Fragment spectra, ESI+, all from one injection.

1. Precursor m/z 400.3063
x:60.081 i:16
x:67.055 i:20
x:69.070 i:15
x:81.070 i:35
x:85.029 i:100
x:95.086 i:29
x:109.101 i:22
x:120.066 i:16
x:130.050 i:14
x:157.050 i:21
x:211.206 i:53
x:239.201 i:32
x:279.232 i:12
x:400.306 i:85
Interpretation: CAR 15:1;O, C22H41NO5, [M+H]+; acylcarnitine by its class-specific fragments. RT 254 s.
Assigned peaks: m/z 60.081 C3H10N+ | m/z 67.055 C5H7+ | m/z 69.070 C5H9+ | m/z 81.070 C6H9+ | m/z 85.029 C4H5O2+ | m/z 95.086 C7H11+ | m/z 109.101 C8H13+ | m/z 120.066 C4H10NO3+ | m/z 130.050 C5H8NO3+ | m/z 157.050 C7H9O4+ | m/z 211.206 C14H27O+ | m/z 239.201 C15H27O2+ | m/z 279.232 C18H31O2+ | m/z 400.306 C22H42NO5+ (precursor)

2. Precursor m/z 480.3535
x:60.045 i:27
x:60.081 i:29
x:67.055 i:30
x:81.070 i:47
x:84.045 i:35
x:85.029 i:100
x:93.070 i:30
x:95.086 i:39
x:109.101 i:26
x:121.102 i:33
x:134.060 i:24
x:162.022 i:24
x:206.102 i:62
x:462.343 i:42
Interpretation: Best ion formula, uncertain: C24H50NO8+. RT 267 s.
Assigned peaks: m/z 60.045 C2H6NO+ | m/z 60.081 C3H10N+ | m/z 67.055 C5H7+ | m/z 81.070 C6H9+ | m/z 84.045 C4H6NO+ | m/z 85.029 C4H5O2+ | m/z 93.070 C7H9+ | m/z 95.086 C7H11+ | m/z 109.101 C8H13+ | m/z 121.102 C9H13+ | m/z 134.060 C8H8NO+ | m/z 206.102 C8H16NO5+ | m/z 462.343 C24H48NO7+ (loss of H2O)

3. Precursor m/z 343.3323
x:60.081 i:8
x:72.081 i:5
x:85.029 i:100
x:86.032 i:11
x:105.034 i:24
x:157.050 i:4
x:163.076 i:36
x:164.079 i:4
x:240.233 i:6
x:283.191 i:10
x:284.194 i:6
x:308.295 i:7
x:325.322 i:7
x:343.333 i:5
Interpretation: Best ion formula, uncertain: C20H43N2O2+. RT 245 s.
Assigned peaks: m/z 60.081 C3H10N+ | m/z 72.081 C4H10N+ | m/z 85.029 C4H5O2+ | m/z 240.233 C15H30NO+ | m/z 308.295 C20H38NO+ (loss of H2O + NH3) | m/z 325.322 C20H41N2O+ (loss of H2O) | m/z 343.333 C20H43N2O2+ (precursor)

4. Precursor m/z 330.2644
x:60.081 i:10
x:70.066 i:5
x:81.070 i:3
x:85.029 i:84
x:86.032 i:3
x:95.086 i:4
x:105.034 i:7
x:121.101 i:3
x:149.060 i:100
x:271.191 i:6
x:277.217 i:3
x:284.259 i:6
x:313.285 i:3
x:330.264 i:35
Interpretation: [M+H]+ of CAR 11:0, C18H35NO4 (rule-based lipid annotation). RT 250 s.
Assigned peaks: m/z 60.081 C3H10N+ | m/z 70.066 C4H8N+ | m/z 85.029 C4H5O2+ | m/z 95.086 C7H11+ | m/z 105.034 C7H5O+ | m/z 149.060 C9H9O2+ | m/z 271.191 C15H27O4+ (loss of C3H9N) | m/z 284.259 C17H34NO2+ (loss of CH2O2) | m/z 330.264 C18H36NO4+ (precursor)

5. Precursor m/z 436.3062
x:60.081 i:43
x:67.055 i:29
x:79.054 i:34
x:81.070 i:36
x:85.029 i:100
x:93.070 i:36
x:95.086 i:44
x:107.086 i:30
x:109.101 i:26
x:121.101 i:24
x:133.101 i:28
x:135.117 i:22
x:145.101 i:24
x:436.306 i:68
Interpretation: Lipid: CAR 18:4;O (C25H41NO5, [M+H]+). The places of the oxygens and of any double bond are not determined. RT 266 s.
Assigned peaks: m/z 60.081 C3H10N+ | m/z 67.055 C5H7+ | m/z 79.054 C6H7+ | m/z 81.070 C6H9+ | m/z 85.029 C4H5O2+ | m/z 93.070 C7H9+ | m/z 95.086 C7H11+ | m/z 107.086 C8H11+ | m/z 109.101 C8H13+ | m/z 121.101 C9H13+ | m/z 133.101 C10H13+ | m/z 135.117 C10H15+ | m/z 145.101 C11H13+ | m/z 436.306 C25H42NO5+ (precursor)

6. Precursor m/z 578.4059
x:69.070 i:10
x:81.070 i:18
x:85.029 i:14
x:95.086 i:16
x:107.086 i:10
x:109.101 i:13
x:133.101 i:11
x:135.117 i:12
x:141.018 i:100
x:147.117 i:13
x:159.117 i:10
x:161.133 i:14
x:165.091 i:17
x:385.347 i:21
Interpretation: Best ion formula, uncertain: C33H56NO7+. RT 264 s.
Assigned peaks: m/z 69.070 C5H9+ | m/z 81.070 C6H9+ | m/z 85.029 C4H5O2+ | m/z 95.086 C7H11+ | m/z 107.086 C8H11+ | m/z 109.101 C8H13+ | m/z 133.101 C10H13+ | m/z 135.117 C10H15+ | m/z 141.018 C6H5O4+ | m/z 147.117 C11H15+ | m/z 159.117 C12H15+ | m/z 161.133 C12H17+ | m/z 165.091 C10H13O2+ | m/z 385.347 C27H45O+

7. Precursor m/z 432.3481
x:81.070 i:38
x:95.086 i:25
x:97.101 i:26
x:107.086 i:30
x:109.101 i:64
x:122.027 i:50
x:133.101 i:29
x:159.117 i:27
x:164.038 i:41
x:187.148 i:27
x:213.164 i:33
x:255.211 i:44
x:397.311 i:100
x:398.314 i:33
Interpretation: The ion is C27H46NO3+. Likely class: Steroids and steroid derivatives. RT 249 s.
Assigned peaks: m/z 81.070 C6H9+ | m/z 95.086 C7H11+ | m/z 97.101 C7H13+ | m/z 107.086 C8H11+ | m/z 109.101 C8H13+ | m/z 133.101 C10H13+ | m/z 159.117 C12H15+ | m/z 187.148 C14H19+ | m/z 213.164 C16H21+ | m/z 255.211 C19H27+ | m/z 397.311 C27H41O2+ (loss of H2O + NH3)

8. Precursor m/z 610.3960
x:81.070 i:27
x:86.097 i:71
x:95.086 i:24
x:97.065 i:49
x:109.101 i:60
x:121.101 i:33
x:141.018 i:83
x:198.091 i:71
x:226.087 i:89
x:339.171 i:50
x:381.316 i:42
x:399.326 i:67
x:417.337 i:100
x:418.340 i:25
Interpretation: The ion is C33H56NO9+. Likely class: Steroids and steroid derivatives. RT 269 s.
Assigned peaks: m/z 81.070 C6H9+ | m/z 95.086 C7H11+ | m/z 97.065 C6H9O+ | m/z 109.101 C8H13+ | m/z 121.101 C9H13+ | m/z 141.018 C6H5O4+ | m/z 198.091 C13H12NO+ | m/z 226.087 C14H12NO2+ | m/z 381.316 C27H41O+ | m/z 399.326 C27H43O2+ | m/z 417.337 C27H45O3+

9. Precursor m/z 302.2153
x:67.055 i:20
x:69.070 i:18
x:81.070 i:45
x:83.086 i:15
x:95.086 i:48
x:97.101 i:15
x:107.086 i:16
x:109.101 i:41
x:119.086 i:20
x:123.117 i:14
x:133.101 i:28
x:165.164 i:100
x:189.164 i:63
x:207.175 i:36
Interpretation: Best ion formula, uncertain: C16H32NO2S+. RT 255 s.
Assigned peaks: m/z 67.055 C5H7+ | m/z 69.070 C5H9+ | m/z 81.070 C6H9+ | m/z 83.086 C6H11+ | m/z 95.086 C7H11+ | m/z 97.101 C7H13+ | m/z 107.086 C8H11+ | m/z 109.101 C8H13+ | m/z 119.086 C9H11+ | m/z 123.117 C9H15+ | m/z 133.101 C10H13+ | m/z 165.164 C12H21+ | m/z 189.164 C14H21+ | m/z 207.175 C14H23O+ (loss of C2H9NOS)

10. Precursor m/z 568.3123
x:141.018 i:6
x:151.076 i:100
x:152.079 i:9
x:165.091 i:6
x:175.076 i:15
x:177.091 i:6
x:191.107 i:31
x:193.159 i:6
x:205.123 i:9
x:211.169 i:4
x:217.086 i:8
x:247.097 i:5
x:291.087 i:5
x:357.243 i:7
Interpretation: Ion C29H46NO10+, likely [M+NH4]+ of C29H42O10; structure open. RT 265 s.
Assigned peaks: m/z 141.018 C6H5O4+ | m/z 151.076 C9H11O2+ | m/z 165.091 C10H13O2+ | m/z 175.076 C11H11O2+ | m/z 177.091 C11H13O2+ | m/z 191.107 C12H15O2+ | m/z 193.159 C13H21O+ | m/z 205.123 C13H17O2+ | m/z 211.169 C13H23O2+ | m/z 217.086 C13H13O3+ | m/z 247.097 C14H15O4+ | m/z 291.087 C15H15O6+ | m/z 357.243 C23H33O3+

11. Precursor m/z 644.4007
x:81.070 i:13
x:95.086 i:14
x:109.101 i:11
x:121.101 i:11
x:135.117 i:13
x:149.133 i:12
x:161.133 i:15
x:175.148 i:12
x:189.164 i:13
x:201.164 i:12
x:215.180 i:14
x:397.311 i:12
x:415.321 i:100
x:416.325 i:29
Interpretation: Ion C33H58NO11+, likely [M+NH4]+ of C33H54O11; structure open. Likely class: Steroids and steroid derivatives. RT 258 s.
Assigned peaks: m/z 81.070 C6H9+ | m/z 95.086 C7H11+ | m/z 109.101 C8H13+ | m/z 121.101 C9H13+ | m/z 135.117 C10H15+ | m/z 149.133 C11H17+ | m/z 161.133 C12H17+ | m/z 175.148 C13H19+ | m/z 189.164 C14H21+ | m/z 201.164 C15H21+ | m/z 215.180 C16H23+ | m/z 415.321 C27H43O3+

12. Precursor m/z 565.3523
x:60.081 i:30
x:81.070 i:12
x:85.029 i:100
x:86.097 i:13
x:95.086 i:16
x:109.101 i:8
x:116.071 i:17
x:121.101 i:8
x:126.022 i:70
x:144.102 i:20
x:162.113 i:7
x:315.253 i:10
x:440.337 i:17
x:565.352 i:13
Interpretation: Ion C27H53N2O8S+, likely [M+H]+ of C27H52N2O8S; structure open. Likely class: Fatty Acyls. RT 237 s.
Assigned peaks: m/z 60.081 C3H10N+ | m/z 81.070 C6H9+ | m/z 85.029 C4H5O2+ | m/z 86.097 C5H12N+ | m/z 95.086 C7H11+ | m/z 109.101 C8H13+ | m/z 116.071 C5H10NO2+ | m/z 121.101 C9H13+ | m/z 126.022 C2H8NO3S+ | m/z 144.102 C7H14NO2+ | m/z 162.113 C7H16NO3+ | m/z 315.253 C18H35O4+ | m/z 440.337 C25H46NO5+ | m/z 565.352 C27H53N2O8S+ (precursor)
Possible structures for C27H52N2O8S [M+H]+ (probability): C[N+](C)(C)CC(CC(=O)[O-])OC(=O)CCCCCCCCCCCCCCCCC(=O)NCCS(=O)(=O)O (in silico), p=22% | not listed, p=78%

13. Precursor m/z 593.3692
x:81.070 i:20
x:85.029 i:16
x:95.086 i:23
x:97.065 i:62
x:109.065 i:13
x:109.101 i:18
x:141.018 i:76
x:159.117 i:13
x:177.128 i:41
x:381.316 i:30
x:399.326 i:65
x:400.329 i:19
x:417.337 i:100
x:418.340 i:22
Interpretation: Ion C33H53O9+, likely [M+H]+ of C33H52O9; structure open. Likely class: Steroids and steroid derivatives. RT 268 s.
Assigned peaks: m/z 81.070 C6H9+ | m/z 85.029 C4H5O2+ | m/z 95.086 C7H11+ | m/z 97.065 C6H9O+ | m/z 109.065 C7H9O+ | m/z 109.101 C8H13+ | m/z 141.018 C6H5O4+ | m/z 159.117 C12H15+ | m/z 177.128 C12H17O+ | m/z 381.316 C27H41O+ | m/z 399.326 C27H43O2+ | m/z 417.337 C27H45O3+

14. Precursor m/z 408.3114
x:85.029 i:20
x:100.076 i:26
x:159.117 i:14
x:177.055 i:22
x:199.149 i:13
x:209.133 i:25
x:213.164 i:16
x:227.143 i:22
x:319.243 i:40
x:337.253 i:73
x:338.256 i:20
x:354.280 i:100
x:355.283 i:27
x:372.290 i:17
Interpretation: Level 3: related to the [M+H]+ ion of glycocholic acid, CC(CCC(=O)NCC(=O)O)C1CCC2C3C(O)CC4CC(O)CCC4(C)C3CC(O)C12C, with -C2H2O2 (-58.0055 Da). Ion C24H42NO4+, neutral C24H41NO4. Treat the relationship as a lead only. RT 227 s.
Assigned peaks: m/z 100.076 C5H10NO+ | m/z 159.117 C12H15+ | m/z 199.149 C15H19+ | m/z 209.133 C16H17+ | m/z 213.164 C16H21+ | m/z 319.243 C24H31+ (loss of H11NO4) | m/z 337.253 C24H33O+ (loss of H9NO3) | m/z 354.280 C24H36NO+ (loss of 3 H2O) | m/z 372.290 C24H38NO2+ (loss of 2 H2O)

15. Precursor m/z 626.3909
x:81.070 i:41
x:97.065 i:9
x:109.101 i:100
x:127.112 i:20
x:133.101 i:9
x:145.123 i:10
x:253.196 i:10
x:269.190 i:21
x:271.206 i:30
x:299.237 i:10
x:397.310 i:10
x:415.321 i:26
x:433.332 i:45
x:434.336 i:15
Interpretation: Ion C33H56NO10+, likely [M+NH4]+ of C33H52O10; structure open. Likely class: Steroids and steroid derivatives. RT 250 s.
Assigned peaks: m/z 81.070 C6H9+ | m/z 97.065 C6H9O+ | m/z 109.101 C8H13+ | m/z 127.112 C8H15O+ | m/z 133.101 C10H13+ | m/z 145.123 C8H17O2+ | m/z 253.196 C19H25+ | m/z 269.190 C19H25O+ | m/z 271.206 C19H27O+ | m/z 299.237 C21H31O+ | m/z 397.310 C27H41O2+ | m/z 415.321 C27H43O3+ | m/z 433.332 C27H45O4+

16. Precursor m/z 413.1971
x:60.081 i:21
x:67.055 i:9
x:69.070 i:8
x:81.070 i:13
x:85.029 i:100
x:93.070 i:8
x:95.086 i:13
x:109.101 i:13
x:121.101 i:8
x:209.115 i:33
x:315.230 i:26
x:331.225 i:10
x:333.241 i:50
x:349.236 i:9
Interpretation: Ion C19H34NaO6S+, likely [M+Na]+ of C19H34O6S; structure open. RT 260 s.
Assigned peaks: m/z 67.055 C5H7+ | m/z 69.070 C5H9+ | m/z 81.070 C6H9+ | m/z 85.029 C4H5O2+ | m/z 93.070 C7H9+ | m/z 95.086 C7H11+ | m/z 109.101 C8H13+ | m/z 121.101 C9H13+ | m/z 209.115 C10H18NaO3+ | m/z 315.230 C19H32NaO2+ (loss of H2O4S) | m/z 331.225 C19H32NaO3+ (loss of H2O3S) | m/z 333.241 C19H34NaO3+ (loss of SO3) | m/z 349.236 C19H34NaO4+ (loss of O2S)

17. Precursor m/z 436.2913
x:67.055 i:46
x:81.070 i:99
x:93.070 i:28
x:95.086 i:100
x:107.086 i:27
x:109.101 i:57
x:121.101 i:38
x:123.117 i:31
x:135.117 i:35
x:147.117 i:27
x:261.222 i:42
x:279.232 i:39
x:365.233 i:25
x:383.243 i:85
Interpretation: Ion C21H42NO8+, likely [M+NH4]+ of C21H38O8; structure open. RT 228 s.
Assigned peaks: m/z 67.055 C5H7+ | m/z 81.070 C6H9+ | m/z 93.070 C7H9+ | m/z 95.086 C7H11+ | m/z 107.086 C8H11+ | m/z 109.101 C8H13+ | m/z 121.101 C9H13+ | m/z 123.117 C9H15+ | m/z 135.117 C10H15+ | m/z 147.117 C11H15+ | m/z 261.222 C18H29O+ | m/z 279.232 C18H31O2+ | m/z 365.233 C21H33O5+ (loss of H9NO3) | m/z 383.243 C21H35O6+ (loss of 2 H2O + NH3)

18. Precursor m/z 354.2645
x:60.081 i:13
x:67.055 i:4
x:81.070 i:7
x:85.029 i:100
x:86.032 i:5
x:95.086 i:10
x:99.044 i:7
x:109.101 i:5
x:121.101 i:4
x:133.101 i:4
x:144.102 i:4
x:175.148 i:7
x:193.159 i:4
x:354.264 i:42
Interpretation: CAR 13:2, C20H35NO4, [M+H]+; acylcarnitine by its class-specific fragments. RT 251 s.
Assigned peaks: m/z 60.081 C3H10N+ | m/z 81.070 C6H9+ | m/z 85.029 C4H5O2+ | m/z 95.086 C7H11+ | m/z 99.044 C5H7O2+ | m/z 109.101 C8H13+ | m/z 121.101 C9H13+ | m/z 133.101 C10H13+ | m/z 175.148 C13H19+ | m/z 354.264 C20H36NO4+ (precursor)

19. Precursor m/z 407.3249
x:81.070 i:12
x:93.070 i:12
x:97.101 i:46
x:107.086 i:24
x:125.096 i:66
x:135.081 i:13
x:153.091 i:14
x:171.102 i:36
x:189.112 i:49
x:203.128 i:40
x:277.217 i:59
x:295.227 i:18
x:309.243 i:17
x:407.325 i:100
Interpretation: Ion C22H44N2NaO3+, likely [M+Na]+ of C22H44N2O3; structure open. Another ion of the same compound would help confirm this. RT 242 s.
Assigned peaks: m/z 81.070 C6H9+ | m/z 93.070 C7H9+ | m/z 97.101 C7H13+ | m/z 107.086 C8H11+ | m/z 125.096 C8H13O+ | m/z 135.081 C9H11O+ | m/z 153.091 C9H13O2+ | m/z 171.102 C9H15O3+ | m/z 295.227 C18H31O3+ | m/z 309.243 C19H33O3+ (loss of C3H11N2Na) | m/z 407.325 C22H44N2NaO3+ (precursor)

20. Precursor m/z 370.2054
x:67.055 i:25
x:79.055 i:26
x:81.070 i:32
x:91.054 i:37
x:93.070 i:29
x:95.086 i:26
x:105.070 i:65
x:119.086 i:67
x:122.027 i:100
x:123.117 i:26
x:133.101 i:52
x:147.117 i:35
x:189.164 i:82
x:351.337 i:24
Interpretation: Ion C19H32NO4S+, likely [M+H]+ of C19H31NO4S; structure open. RT 245 s.
Assigned peaks: m/z 67.055 C5H7+ | m/z 79.055 C6H7+ | m/z 81.070 C6H9+ | m/z 91.054 C7H7+ | m/z 93.070 C7H9+ | m/z 95.086 C7H11+ | m/z 105.070 C8H9+ | m/z 119.086 C9H11+ | m/z 122.027 C3H8NO2S+ | m/z 123.117 C9H15+ | m/z 133.101 C10H13+ | m/z 147.117 C11H15+ | m/z 189.164 C14H21+
Possible structures for C19H31NO4S [M+H]+ (probability): CCCCCCCC=CC=CC=CC(CC(=O)O)SCC(N)C(=O)O (in silico), p=14% | not listed, p=86%

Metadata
Organism or sample type: Mus musculus
MS platform: Q Exactive
Study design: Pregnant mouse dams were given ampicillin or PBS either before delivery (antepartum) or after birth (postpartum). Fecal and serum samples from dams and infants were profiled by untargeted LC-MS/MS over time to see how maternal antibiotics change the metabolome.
Method: C18 positive mode DDA Q Exactive
Material: feces
Study: Maternal Infant Mouse Antibiotics
Tags: antibiotics, milk
Accession: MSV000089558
